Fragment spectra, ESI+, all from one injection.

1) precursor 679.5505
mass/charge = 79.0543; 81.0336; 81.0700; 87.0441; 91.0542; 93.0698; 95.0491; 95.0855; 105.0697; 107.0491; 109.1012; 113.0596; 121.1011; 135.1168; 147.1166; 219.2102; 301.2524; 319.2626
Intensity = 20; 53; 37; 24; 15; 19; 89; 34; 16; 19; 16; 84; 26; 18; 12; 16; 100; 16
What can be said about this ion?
C41H75O7+ fits the precursor and fragments; [M+H]+ of C41H74O7. Structure not assigned. tR 13.4 min.
Assigned peaks: m/z 319.2626 C21H35O2+; m/z 301.2524 C21H33O+; m/z 219.2102 C16H27+; m/z 113.0596 C6H9O2+; m/z 109.1012 C8H13+; m/z 107.0491 C7H7O+; m/z 105.0697 C8H9+; m/z 95.0855 C7H11+; m/z 95.0491 C6H7O+; m/z 93.0698 C7H9+; m/z 91.0542 C7H7+; m/z 87.0441 C4H7O2+; m/z 81.0700 C6H9+; m/z 81.0336 C5H5O+; m/z 79.0543 C6H7+

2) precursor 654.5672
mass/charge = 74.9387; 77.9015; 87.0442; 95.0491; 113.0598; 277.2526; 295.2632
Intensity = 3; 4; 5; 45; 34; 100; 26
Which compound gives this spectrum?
Tentative composition C39H76NO6+. Another ion of the same compound would help confirm this. (p = 0.70). tR 15.6 min.
Assigned peaks: m/z 295.2632 C19H35O2+; m/z 277.2526 C19H33O+; m/z 113.0598 C6H9O2+; m/z 95.0491 C6H7O+; m/z 87.0442 C4H7O2+

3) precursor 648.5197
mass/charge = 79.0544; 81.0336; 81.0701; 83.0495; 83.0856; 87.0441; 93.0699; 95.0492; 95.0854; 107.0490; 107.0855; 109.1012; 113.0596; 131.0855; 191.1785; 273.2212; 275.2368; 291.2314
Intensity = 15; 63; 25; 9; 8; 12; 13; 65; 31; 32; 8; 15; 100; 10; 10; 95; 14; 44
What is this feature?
Tentative composition C39H70NO6+. (p = 0.54). tR 13.7 min.
Assigned peaks: m/z 291.2314 C19H31O2+; m/z 275.2368 C19H31O+; m/z 273.2212 C19H29O+; m/z 191.1785 C14H23+; m/z 131.0855 C10H11+; m/z 113.0596 C6H9O2+; m/z 109.1012 C8H13+; m/z 107.0855 C8H11+; m/z 107.0490 C7H7O+; m/z 95.0854 C7H11+; m/z 95.0492 C6H7O+; m/z 93.0699 C7H9+; m/z 87.0441 C4H7O2+; m/z 83.0856 C6H11+; m/z 83.0495 C5H7O+; m/z 81.0701 C6H9+; m/z 81.0336 C5H5O+; m/z 79.0544 C6H7+

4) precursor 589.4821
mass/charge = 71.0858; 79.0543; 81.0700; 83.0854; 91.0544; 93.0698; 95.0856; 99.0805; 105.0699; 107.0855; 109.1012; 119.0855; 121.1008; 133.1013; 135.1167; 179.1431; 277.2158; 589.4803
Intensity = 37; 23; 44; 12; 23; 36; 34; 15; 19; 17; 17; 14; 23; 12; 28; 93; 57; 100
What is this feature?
Composition C37H65O5+; not identified further. (p = 0.94). tR 13.7 min.
Assigned peaks: m/z 589.4803 precursor; m/z 277.2158 C18H29O2+; m/z 179.1431 C12H19O+; m/z 119.0855 C9H11+; m/z 109.1012 C8H13+; m/z 107.0855 C8H11+; m/z 105.0699 C8H9+; m/z 99.0805 C6H11O+; m/z 95.0856 C7H11+; m/z 93.0698 C7H9+; m/z 91.0544 C7H7+; m/z 83.0854 C6H11+; m/z 81.0700 C6H9+; m/z 79.0543 C6H7+; m/z 71.0858 C5H11+

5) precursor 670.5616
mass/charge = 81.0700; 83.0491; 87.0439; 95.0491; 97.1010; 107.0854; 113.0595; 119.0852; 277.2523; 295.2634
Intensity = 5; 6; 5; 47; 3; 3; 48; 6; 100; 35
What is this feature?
Formula C39H75NO7 ([M+H]+), rings plus double bonds: 3. No structure assigned. tR 13.8 min.
Assigned peaks: m/z 295.2634 C19H35O2+; m/z 277.2523 C19H33O+; m/z 119.0852 C9H11+; m/z 113.0595 C6H9O2+; m/z 95.0491 C6H7O+; m/z 87.0439 C4H7O2+; m/z 83.0491 C5H7O+; m/z 81.0700 C6H9+

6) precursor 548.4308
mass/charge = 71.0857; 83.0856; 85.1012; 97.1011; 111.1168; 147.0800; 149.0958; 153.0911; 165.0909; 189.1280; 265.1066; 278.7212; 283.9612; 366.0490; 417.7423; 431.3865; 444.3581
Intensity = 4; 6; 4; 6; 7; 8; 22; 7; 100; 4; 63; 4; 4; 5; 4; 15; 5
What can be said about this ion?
Composition C33H58NO5+; not identified further. (p = 1.00). tR 13.5 min.
Assigned peaks: m/z 431.3865 C29H51O2+; m/z 265.1066 C14H17O5+; m/z 189.1280 C13H17O+; m/z 165.0909 C10H13O2+; m/z 153.0911 C9H13O2+; m/z 149.0958 C10H13O+; m/z 147.0800 C10H11O+; m/z 111.1168 C8H15+; m/z 97.1011 C7H13+; m/z 85.1012 C6H13+; m/z 83.0856 C6H11+

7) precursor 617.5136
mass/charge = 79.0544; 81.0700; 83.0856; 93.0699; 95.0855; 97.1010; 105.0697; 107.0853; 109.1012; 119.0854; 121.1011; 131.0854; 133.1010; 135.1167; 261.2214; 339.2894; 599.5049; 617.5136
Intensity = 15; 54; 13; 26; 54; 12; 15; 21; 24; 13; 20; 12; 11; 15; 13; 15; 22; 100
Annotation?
Tentative composition C39H69O5+. (p = 0.70). tR 13.6 min.
Assigned peaks: m/z 617.5136 precursor; m/z 599.5049 C39H67O4+ (loss of H2O); m/z 339.2894 C21H39O3+; m/z 261.2214 C18H29O+; m/z 131.0854 C10H11+; m/z 119.0854 C9H11+; m/z 109.1012 C8H13+; m/z 107.0853 C8H11+; m/z 105.0697 C8H9+; m/z 97.1010 C7H13+; m/z 95.0855 C7H11+; m/z 93.0699 C7H9+; m/z 83.0856 C6H11+; m/z 81.0700 C6H9+; m/z 79.0544 C6H7+

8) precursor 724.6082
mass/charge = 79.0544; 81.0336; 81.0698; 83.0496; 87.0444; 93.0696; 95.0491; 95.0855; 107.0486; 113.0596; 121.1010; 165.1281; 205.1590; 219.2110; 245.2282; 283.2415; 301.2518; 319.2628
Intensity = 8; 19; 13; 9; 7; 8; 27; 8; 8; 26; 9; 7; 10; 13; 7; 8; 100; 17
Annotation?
Formula only (level 4): C43H81NO7, [M+H]+. tR 13.4 min.
Assigned peaks: m/z 319.2628 C21H35O2+; m/z 301.2518 C21H33O+; m/z 283.2415 C21H31+; m/z 219.2110 C16H27+; m/z 205.1590 C14H21O+; m/z 165.1281 C11H17O+; m/z 113.0596 C6H9O2+; m/z 107.0486 C7H7O+; m/z 95.0855 C7H11+; m/z 95.0491 C6H7O+; m/z 93.0696 C7H9+; m/z 87.0444 C4H7O2+; m/z 83.0496 C5H7O+; m/z 81.0698 C6H9+; m/z 81.0336 C5H5O+; m/z 79.0544 C6H7+

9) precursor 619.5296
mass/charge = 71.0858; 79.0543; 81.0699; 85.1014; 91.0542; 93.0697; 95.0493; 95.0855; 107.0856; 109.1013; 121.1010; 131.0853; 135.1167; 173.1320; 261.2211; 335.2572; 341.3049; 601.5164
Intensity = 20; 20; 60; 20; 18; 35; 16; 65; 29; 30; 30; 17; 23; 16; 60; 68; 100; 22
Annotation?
Ion C39H71O5+, likely [M+H]+ of C39H70O5; structure open. (p = 0.97). tR 13.5 min.
Assigned peaks: m/z 341.3049 C21H41O3+; m/z 335.2572 C21H35O3+; m/z 261.2211 C18H29O+; m/z 173.1320 C13H17+; m/z 131.0853 C10H11+; m/z 109.1013 C8H13+; m/z 107.0856 C8H11+; m/z 95.0855 C7H11+; m/z 95.0493 C6H7O+; m/z 93.0697 C7H9+; m/z 91.0542 C7H7+; m/z 85.1014 C6H13+; m/z 81.0699 C6H9+; m/z 79.0543 C6H7+; m/z 71.0858 C5H11+

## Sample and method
Listed for the study as a whole: Homo sapiens, Solanum lycopersicum
Instrument: Q Exactive
Material: mixture of extracts
Method: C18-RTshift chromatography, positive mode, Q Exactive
Group: mixture percent fecal 1_fecal 2_tomato_serum: 25_0_75_0
Extract: 70/30 methanol/water, SPE
Project: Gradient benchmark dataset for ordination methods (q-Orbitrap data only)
Keywords: non-targeted LC-MS/MS, metabolomics, Benchmarking dataset, Gradient benchmarking dataset
